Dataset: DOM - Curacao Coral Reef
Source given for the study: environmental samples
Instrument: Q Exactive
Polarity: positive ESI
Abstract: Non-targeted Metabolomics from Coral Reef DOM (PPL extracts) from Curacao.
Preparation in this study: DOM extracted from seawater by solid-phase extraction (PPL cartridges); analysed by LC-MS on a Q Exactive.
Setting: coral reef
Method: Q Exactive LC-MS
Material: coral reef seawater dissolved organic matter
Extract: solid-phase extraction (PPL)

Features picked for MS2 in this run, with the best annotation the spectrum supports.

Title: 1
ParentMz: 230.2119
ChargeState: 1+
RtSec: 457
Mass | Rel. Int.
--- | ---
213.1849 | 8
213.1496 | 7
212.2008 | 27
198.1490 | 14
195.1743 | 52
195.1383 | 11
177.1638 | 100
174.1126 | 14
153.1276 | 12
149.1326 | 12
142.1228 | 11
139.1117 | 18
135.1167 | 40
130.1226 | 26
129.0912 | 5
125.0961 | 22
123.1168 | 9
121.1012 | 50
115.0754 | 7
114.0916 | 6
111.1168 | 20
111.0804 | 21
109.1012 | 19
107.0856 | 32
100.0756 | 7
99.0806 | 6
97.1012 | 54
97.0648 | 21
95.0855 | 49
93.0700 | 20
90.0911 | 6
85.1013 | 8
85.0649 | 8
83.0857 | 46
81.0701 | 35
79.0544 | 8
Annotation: Ion formula C13H28NO2+; adduct and structure open. Class: Fatty Acyls. (p = 0.99).
Peak formulas, by exact mass: 79.0544: C6H7+; 81.0701: C6H9+; 83.0857: C6H11+; 85.0649: C5H9O+; 85.1013: C6H13+; 90.0911: C4H12NO+; 93.0700: C7H9+; 95.0855: C7H11+; 97.0648: C6H9O+; 97.1012: C7H13+; 99.0806: C6H11O+; 100.0756: C5H10NO+; 107.0856: C8H11+; 109.1012: C8H13+; 111.0804: C7H11O+; 111.1168: C8H15+; 114.0916: C6H12NO+; 115.0754: C6H11O2+; 121.1012: C9H13+; 123.1168: C9H15+; 125.0961: C8H13O+; 129.0912: C7H13O2+; 130.1226: C7H16NO+; 135.1167: C10H15+ loss of C3H13NO2; 142.1228: C8H16NO+ loss of C5H12O; 149.1326: C11H17+ loss of C2H11NO2; 153.1276: C10H17O+ loss of C3H11NO; 177.1638: C13H21+ loss of 2 H2O + NH3; 195.1743: C13H23O+ loss of H2O + NH3; 212.2008: C13H26NO+ loss of H2O; 213.1849: C13H25O2+ loss of NH3

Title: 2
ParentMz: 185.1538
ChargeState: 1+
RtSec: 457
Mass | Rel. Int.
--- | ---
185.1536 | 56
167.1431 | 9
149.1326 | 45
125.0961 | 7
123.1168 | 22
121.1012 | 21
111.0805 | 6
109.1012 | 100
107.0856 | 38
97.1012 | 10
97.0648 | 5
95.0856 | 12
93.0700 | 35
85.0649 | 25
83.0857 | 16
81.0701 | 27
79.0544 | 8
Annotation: C11H21O2+; most likely C11H20O2 as [M+H]+. No structure assigned. (p = 0.90).
Peak formulas, by exact mass: 79.0544: C6H7+; 81.0701: C6H9+; 83.0857: C6H11+; 85.0649: C5H9O+; 93.0700: C7H9+ loss of C4H12O2; 95.0856: C7H11+ loss of C4H10O2; 97.0648: C6H9O+ loss of C5H12O; 97.1012: C7H13+ loss of C4H8O2; 107.0856: C8H11+ loss of C3H10O2; 109.1012: C8H13+ loss of C3H8O2; 111.0805: C7H11O+ loss of C4H10O; 121.1012: C9H13+ loss of C2H8O2; 123.1168: C9H15+ loss of C2H6O2; 125.0961: C8H13O+ loss of C3H8O; 149.1326: C11H17+ loss of 2 H2O; 167.1431: C11H19O+ loss of H2O; 185.1536: C11H21O2+ (precursor)

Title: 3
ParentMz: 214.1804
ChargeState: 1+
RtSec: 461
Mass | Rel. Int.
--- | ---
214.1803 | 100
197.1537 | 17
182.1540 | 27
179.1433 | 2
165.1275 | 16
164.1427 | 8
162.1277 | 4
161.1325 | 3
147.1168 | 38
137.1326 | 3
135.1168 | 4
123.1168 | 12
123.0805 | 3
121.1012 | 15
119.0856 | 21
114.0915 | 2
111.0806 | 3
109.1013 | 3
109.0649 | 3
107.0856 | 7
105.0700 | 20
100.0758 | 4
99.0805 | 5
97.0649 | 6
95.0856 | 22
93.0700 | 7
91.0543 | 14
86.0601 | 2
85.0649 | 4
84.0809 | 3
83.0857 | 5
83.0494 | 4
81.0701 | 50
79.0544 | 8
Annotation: Ion formula C12H24NO2+; adduct and structure open. (p = 1.00).
Peak formulas, by exact mass: 79.0544: C6H7+; 81.0701: C6H9+; 83.0494: C5H7O+; 83.0857: C6H11+; 84.0809: C5H10N+; 85.0649: C5H9O+; 86.0601: C4H8NO+; 91.0543: C7H7+; 93.0700: C7H9+; 95.0856: C7H11+; 97.0649: C6H9O+; 99.0805: C6H11O+; 100.0758: C5H10NO+; 105.0700: C8H9+; 107.0856: C8H11+; 109.0649: C7H9O+; 109.1013: C8H13+; 111.0806: C7H11O+; 114.0915: C6H12NO+; 119.0856: C9H11+ loss of C3H13NO2; 121.1012: C9H13+ loss of C3H11NO2; 123.1168: C9H15+ loss of C3H9NO2; 135.1168: C10H15+ loss of C2H9NO2; 137.1326: C10H17+ loss of C2H7NO2; 147.1168: C11H15+ loss of CH9NO2; 161.1325: C12H17+ loss of 2 H2O + NH3; 162.1277: C11H16N+ loss of CH8O2; 164.1427: C11H18N+ loss of CH6O2; 165.1275: C11H17O+ loss of CH7NO; 179.1433: C12H19O+ loss of H2O + NH3; 182.1540: C11H20NO+ loss of CH4O; 197.1537: C12H21O2+ loss of NH3; 214.1803: C12H24NO2+ (precursor)

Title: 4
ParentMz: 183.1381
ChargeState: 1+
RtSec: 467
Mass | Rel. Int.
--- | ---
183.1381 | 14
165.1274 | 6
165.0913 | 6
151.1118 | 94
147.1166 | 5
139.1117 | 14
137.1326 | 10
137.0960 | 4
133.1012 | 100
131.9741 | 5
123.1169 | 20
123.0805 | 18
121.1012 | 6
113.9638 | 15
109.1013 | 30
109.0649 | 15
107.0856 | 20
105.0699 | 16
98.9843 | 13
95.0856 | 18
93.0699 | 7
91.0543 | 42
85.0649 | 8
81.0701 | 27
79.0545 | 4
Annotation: C11H19O2+; most likely C11H18O2 as [M+H]+. No structure assigned. (p = 0.84).
Peak formulas, by exact mass: 79.0545: C6H7+; 81.0701: C6H9+; 85.0649: C5H9O+ loss of C6H10O; 91.0543: C7H7+ loss of C4H12O2; 93.0699: C7H9+ loss of C4H10O2; 95.0856: C7H11+ loss of C4H8O2; 105.0699: C8H9+ loss of C3H10O2; 107.0856: C8H11+ loss of C3H8O2; 109.0649: C7H9O+ loss of C4H10O; 109.1013: C8H13+ loss of C3H6O2; 121.1012: C9H13+ loss of C2H6O2; 123.0805: C8H11O+ loss of C3H8O; 123.1169: C9H15+ loss of C2H4O2; 133.1012: C10H13+ loss of CH6O2; 137.0960: C9H13O+ loss of C2H6O; 137.1326: C10H17+ loss of CH2O2; 139.1117: C9H15O+ loss of C2H4O; 147.1166: C11H15+ loss of 2 H2O; 151.1118: C10H15O+ loss of CH4O; 165.1274: C11H17O+ loss of H2O; 183.1381: C11H19O2+ (precursor)

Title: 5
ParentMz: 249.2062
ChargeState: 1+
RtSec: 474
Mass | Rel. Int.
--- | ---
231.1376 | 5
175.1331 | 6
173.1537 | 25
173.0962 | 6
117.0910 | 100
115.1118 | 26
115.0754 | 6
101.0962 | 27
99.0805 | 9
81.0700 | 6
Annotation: C13H29O4+; most likely C13H28O4 as [M+H]+. No structure assigned. Class: Organooxygen compounds. (p = 0.99).
Peak formulas, by exact mass: 81.0700: C6H9+; 99.0805: C6H11O+; 101.0962: C6H13O+; 115.0754: C6H11O2+; 115.1118: C7H15O+; 117.0910: C6H13O2+; 173.1537: C10H21O2+ loss of C3H8O2; 175.1331: C9H19O3+ loss of C4H10O

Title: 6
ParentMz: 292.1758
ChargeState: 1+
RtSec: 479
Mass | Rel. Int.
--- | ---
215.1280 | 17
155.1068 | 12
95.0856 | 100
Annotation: Ion formula C13H26NO6+; adduct and structure open. Class: Carboxylic acids and derivatives. (p = 1.00).
Peak formulas, by exact mass: 95.0856: C7H11+; 155.1068: C9H15O2+; 215.1280: C11H19O4+ loss of C2H7NO2

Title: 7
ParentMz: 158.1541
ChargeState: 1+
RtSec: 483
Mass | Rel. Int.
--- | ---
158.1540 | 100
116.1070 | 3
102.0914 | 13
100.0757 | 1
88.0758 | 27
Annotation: C9H20NO+; most likely C9H19NO as [M+H]+. No structure assigned. (p = 1.00).
Peak formulas, by exact mass: 88.0758: C4H10NO+ loss of C5H10; 100.0757: C5H10NO+ loss of C4H10; 102.0914: C5H12NO+ loss of C4H8; 116.1070: C6H14NO+ loss of C3H6; 158.1540: C9H20NO+ (precursor)
Chance of each structure for C9H19NO [M+H]+: 30% Nonanamide, CCCCCCCCC(N)=O; 70% other

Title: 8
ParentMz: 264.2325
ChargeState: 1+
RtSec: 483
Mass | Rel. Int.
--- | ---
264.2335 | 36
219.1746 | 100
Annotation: Ion formula C17H30NO+; adduct and structure open. Class: Benzene and substituted derivatives. (p = 0.99).
Peak formulas, by exact mass: 219.1746: C15H23O+ loss of C2H7N; 264.2335: C17H30NO+ (precursor)

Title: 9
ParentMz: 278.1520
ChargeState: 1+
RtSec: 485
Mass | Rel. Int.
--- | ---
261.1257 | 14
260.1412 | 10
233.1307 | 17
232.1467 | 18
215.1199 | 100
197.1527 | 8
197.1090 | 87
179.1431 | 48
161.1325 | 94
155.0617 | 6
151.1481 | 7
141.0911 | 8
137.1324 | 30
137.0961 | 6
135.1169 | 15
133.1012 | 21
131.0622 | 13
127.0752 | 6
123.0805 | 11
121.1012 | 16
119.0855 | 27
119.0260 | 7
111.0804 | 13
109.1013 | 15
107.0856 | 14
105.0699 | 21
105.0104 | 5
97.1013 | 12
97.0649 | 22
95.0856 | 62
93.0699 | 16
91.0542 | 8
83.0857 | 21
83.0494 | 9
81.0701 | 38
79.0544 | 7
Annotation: Ion formula C14H25KNO2+; adduct and structure open. Another ion of the same compound would help confirm this. (p = 0.91).
Peak formulas, by exact mass: 79.0544: C6H7+; 81.0701: C6H9+; 83.0494: C5H7O+; 83.0857: C6H11+; 91.0542: C7H7+; 93.0699: C7H9+; 95.0856: C7H11+; 97.0649: C6H9O+; 97.1013: C7H13+; 105.0104: C5H6K+; 105.0699: C8H9+; 107.0856: C8H11+; 109.1013: C8H13+; 111.0804: C7H11O+; 119.0260: C6H8K+; 119.0855: C9H11+; 121.1012: C9H13+; 123.0805: C8H11O+; 127.0752: C7H11O2+; 133.1012: C10H13+; 135.1169: C10H15+; 137.0961: C9H13O+; 137.1324: C10H17+; 141.0911: C8H13O2+; 151.1481: C11H19+; 161.1325: C12H17+; 179.1431: C12H19O+ loss of C2H6KNO; 197.1527: C12H21O2+ loss of C2H4KN; 215.1199: C13H20K+ loss of CH5NO2; 232.1467: C13H23KN+ loss of CH2O2; 233.1307: C13H22KO+ loss of CH3NO; 260.1412: C14H23KNO+ loss of H2O; 261.1257: C14H22KO2+ loss of NH3

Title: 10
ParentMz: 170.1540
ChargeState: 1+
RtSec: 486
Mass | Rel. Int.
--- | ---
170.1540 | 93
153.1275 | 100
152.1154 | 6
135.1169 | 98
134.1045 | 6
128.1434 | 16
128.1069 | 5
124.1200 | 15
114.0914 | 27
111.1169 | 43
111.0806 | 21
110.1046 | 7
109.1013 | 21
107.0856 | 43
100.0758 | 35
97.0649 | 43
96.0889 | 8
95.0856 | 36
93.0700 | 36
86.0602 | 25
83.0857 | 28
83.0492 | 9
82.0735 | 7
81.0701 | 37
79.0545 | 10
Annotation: Ion formula C10H20NO+; adduct and structure open. (p = 1.00).
Peak formulas, by exact mass: 79.0545: C6H7+ loss of C4H13NO; 81.0701: C6H9+ loss of C4H11NO; 83.0492: C5H7O+ loss of C5H13N; 83.0857: C6H11+ loss of C4H9NO; 86.0602: C4H8NO+ loss of C6H12; 93.0700: C7H9+ loss of C3H11NO; 95.0856: C7H11+ loss of C3H9NO; 97.0649: C6H9O+ loss of C4H11N; 100.0758: C5H10NO+ loss of C5H10; 107.0856: C8H11+ loss of C2H9NO; 109.1013: C8H13+ loss of C2H7NO; 111.0806: C7H11O+ loss of C3H9N; 111.1169: C8H15+ loss of C2H5NO; 114.0914: C6H12NO+ loss of C4H8; 128.1069: C7H14NO+ loss of C3H6; 128.1434: C8H18N+ loss of C2H2O; 135.1169: C10H15+ loss of H2O + NH3; 153.1275: C10H17O+ loss of NH3; 170.1540: C10H20NO+ (precursor)

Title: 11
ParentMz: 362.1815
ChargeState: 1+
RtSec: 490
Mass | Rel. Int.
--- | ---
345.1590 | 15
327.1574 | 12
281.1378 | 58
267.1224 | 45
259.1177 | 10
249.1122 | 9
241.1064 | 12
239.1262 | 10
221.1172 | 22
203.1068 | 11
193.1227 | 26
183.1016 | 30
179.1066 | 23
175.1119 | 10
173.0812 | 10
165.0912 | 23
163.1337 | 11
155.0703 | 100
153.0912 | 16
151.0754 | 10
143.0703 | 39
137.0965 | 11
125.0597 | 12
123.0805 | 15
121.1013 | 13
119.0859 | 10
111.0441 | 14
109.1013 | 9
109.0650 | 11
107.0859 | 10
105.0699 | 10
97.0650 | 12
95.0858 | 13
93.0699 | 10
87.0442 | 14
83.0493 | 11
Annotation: C16H28NO8+; most likely C16H24O8 as [M+NH4]+. No structure assigned. (p = 0.96).
Peak formulas, by exact mass: 83.0493: C5H7O+; 87.0442: C4H7O2+; 93.0699: C7H9+; 95.0858: C7H11+; 97.0650: C6H9O+; 105.0699: C8H9+; 107.0859: C8H11+; 109.0650: C7H9O+; 109.1013: C8H13+; 111.0441: C6H7O2+; 119.0859: C9H11+; 121.1013: C9H13+; 123.0805: C8H11O+; 125.0597: C7H9O2+; 137.0965: C9H13O+; 143.0703: C7H11O3+; 151.0754: C9H11O2+; 153.0912: C9H13O2+; 155.0703: C8H11O3+; 163.1337: C8H19O3+; 165.0912: C10H13O2+; 173.0812: C8H13O4+; 175.1119: C12H15O+; 179.1066: C11H15O2+; 183.1016: C10H15O3+; 193.1227: C12H17O2+; 203.1068: C13H15O2+; 221.1172: C13H17O3+; 241.1064: C12H17O5+; 249.1122: C14H17O4+; 259.1177: C12H19O6+; 267.1224: C14H19O5+ loss of C2H9NO3; 281.1378: C15H21O5+ loss of CH7NO3
Chance of each structure for C16H24O8 [M+NH4]+: 28% CC1CC(=O)OC(C)CC(=O)OC(C)CC(=O)OC(C)CC(=O)O1; 72% other

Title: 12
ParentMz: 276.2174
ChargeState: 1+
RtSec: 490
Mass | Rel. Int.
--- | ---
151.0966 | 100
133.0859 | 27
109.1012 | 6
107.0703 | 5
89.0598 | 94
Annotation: Best ion formula, uncertain: C14H30NO4+. (p = 0.83).
Peak formulas, by exact mass: 107.0703: C4H11O3+; 109.1012: C8H13+; 151.0966: C6H15O4+

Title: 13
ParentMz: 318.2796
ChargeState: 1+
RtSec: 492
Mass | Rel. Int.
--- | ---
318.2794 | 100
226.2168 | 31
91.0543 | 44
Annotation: Ion formula C21H36NO+; adduct and structure open. Class: Benzene and substituted derivatives. (p = 1.00).
Peak formulas, by exact mass: 91.0543: C7H7+; 226.2168: C14H28NO+ loss of C7H8; 318.2794: C21H36NO+ (precursor)

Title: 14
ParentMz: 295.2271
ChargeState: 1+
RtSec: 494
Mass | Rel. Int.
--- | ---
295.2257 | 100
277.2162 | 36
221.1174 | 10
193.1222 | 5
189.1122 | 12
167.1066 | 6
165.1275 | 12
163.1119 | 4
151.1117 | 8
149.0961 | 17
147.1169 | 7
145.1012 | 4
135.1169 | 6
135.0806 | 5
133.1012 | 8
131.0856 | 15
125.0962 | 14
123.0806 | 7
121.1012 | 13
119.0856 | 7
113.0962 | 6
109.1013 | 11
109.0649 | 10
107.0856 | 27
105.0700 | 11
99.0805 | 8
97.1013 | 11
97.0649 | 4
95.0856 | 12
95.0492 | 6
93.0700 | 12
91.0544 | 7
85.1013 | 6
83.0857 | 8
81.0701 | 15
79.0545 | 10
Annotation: Ion formula C18H31O3+; adduct and structure open. (p = 1.00).
Peak formulas, by exact mass: 79.0545: C6H7+; 81.0701: C6H9+; 83.0857: C6H11+; 85.1013: C6H13+; 91.0544: C7H7+; 93.0700: C7H9+; 95.0492: C6H7O+; 95.0856: C7H11+; 97.0649: C6H9O+; 97.1013: C7H13+; 99.0805: C6H11O+; 105.0700: C8H9+; 107.0856: C8H11+; 109.0649: C7H9O+; 109.1013: C8H13+; 113.0962: C7H13O+; 119.0856: C9H11+; 121.1012: C9H13+; 123.0806: C8H11O+; 125.0962: C8H13O+; 131.0856: C10H11+; 133.1012: C10H13+; 135.0806: C9H11O+; 135.1169: C10H15+; 145.1012: C11H13+; 147.1169: C11H15+; 149.0961: C10H13O+; 151.1117: C10H15O+; 163.1119: C11H15O+; 165.1275: C11H17O+; 167.1066: C10H15O2+; 193.1222: C12H17O2+; 277.2162: C18H29O2+ loss of H2O; 295.2257: C18H31O3+ (precursor)

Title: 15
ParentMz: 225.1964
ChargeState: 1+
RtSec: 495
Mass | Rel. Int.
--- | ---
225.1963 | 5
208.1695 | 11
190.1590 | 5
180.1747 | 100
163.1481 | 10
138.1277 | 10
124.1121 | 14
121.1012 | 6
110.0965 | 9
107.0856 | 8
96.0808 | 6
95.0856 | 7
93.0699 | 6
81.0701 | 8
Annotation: Ion formula C13H25N2O+; adduct and structure open. (p = 0.98).
Peak formulas, by exact mass: 81.0701: C6H9+; 93.0699: C7H9+; 95.0856: C7H11+; 96.0808: C6H10N+; 107.0856: C8H11+; 110.0965: C7H12N+; 121.1012: C9H13+; 124.1121: C8H14N+; 138.1277: C9H16N+ loss of C4H9NO; 163.1481: C12H19+ loss of CH6N2O; 180.1747: C12H22N+ loss of CH3NO; 190.1590: C13H20N+ loss of H2O + NH3; 208.1695: C13H22NO+ loss of NH3; 225.1963: C13H25N2O+ (precursor)

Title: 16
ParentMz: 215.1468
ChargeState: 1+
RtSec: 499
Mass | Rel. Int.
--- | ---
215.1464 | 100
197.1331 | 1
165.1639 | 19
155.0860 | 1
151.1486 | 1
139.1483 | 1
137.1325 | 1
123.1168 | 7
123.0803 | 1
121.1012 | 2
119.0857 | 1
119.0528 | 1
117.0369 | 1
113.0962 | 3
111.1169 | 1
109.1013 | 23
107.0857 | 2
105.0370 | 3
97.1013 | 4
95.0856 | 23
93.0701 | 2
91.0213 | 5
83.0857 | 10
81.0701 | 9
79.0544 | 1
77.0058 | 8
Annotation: C12H23OS+; most likely C12H22OS as [M+H]+. No structure assigned. (p = 0.91).
Peak formulas, by exact mass: 77.0058: C2H5OS+; 79.0544: C6H7+; 81.0701: C6H9+; 83.0857: C6H11+; 91.0213: C3H7OS+; 93.0701: C7H9+; 95.0856: C7H11+; 97.1013: C7H13+; 105.0370: C4H9OS+; 107.0857: C8H11+; 109.1013: C8H13+; 111.1169: C8H15+; 113.0962: C7H13O+; 117.0369: C5H9OS+ loss of C7H14; 119.0528: C5H11OS+ loss of C7H12; 119.0857: C9H11+ loss of C3H12OS; 121.1012: C9H13+ loss of C3H10OS; 123.0803: C8H11O+ loss of C4H12S; 123.1168: C9H15+ loss of C3H8OS; 137.1325: C10H17+ loss of C2H6OS; 139.1483: C10H19+ loss of C2H4OS; 151.1486: C11H19+ loss of CH4OS; 165.1639: C12H21+ loss of H2OS; 215.1464: C12H23OS+ (precursor)

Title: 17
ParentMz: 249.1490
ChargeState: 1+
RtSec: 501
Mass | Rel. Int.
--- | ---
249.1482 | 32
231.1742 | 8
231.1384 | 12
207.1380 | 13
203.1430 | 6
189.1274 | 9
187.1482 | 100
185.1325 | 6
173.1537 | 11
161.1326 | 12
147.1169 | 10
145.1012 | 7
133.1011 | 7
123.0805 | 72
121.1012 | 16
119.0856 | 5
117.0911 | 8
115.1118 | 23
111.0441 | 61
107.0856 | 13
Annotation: Ion formula C15H21O3+; adduct and structure open. (p = 1.00).
Peak formulas, by exact mass: 107.0856: C8H11+; 111.0441: C6H7O2+; 115.1118: C7H15O+; 117.0911: C6H13O2+; 119.0856: C9H11+; 121.1012: C9H13+; 123.0805: C8H11O+; 133.1011: C10H13+; 145.1012: C11H13+; 147.1169: C11H15+; 161.1326: C12H17+ loss of C3H4O3; 185.1325: C14H17+ loss of CH2O2 + H2O; 187.1482: C14H19+ loss of CH2O3; 189.1274: C13H17O+ loss of C2H4O2; 203.1430: C14H19O+ loss of CH2O2; 207.1380: C13H19O2+ loss of C2H2O; 231.1384: C15H19O2+ loss of H2O; 249.1482: C15H21O3+ (precursor)

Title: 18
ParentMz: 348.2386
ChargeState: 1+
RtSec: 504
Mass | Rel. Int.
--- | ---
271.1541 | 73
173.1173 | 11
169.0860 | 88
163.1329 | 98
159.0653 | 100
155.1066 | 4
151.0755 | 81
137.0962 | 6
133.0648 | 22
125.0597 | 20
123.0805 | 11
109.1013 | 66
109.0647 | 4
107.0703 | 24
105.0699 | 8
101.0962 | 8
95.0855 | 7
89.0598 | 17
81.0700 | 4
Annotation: C17H34NO6+; most likely C17H30O6 as [M+NH4]+. No structure assigned. (p = 0.93).
Peak formulas, by exact mass: 81.0700: C6H9+; 89.0598: C4H9O2+; 95.0855: C7H11+; 101.0962: C6H13O+; 105.0699: C8H9+; 107.0703: C4H11O3+; 109.0647: C7H9O+; 109.1013: C8H13+; 123.0805: C8H11O+; 125.0597: C7H9O2+; 133.0648: C9H9O+; 137.0962: C9H13O+; 151.0755: C9H11O2+; 155.1066: C9H15O2+; 159.0653: C7H11O4+; 163.1329: C8H19O3+; 169.0860: C9H13O3+; 173.1173: C9H17O3+; 271.1541: C14H23O5+ loss of C3H11NO
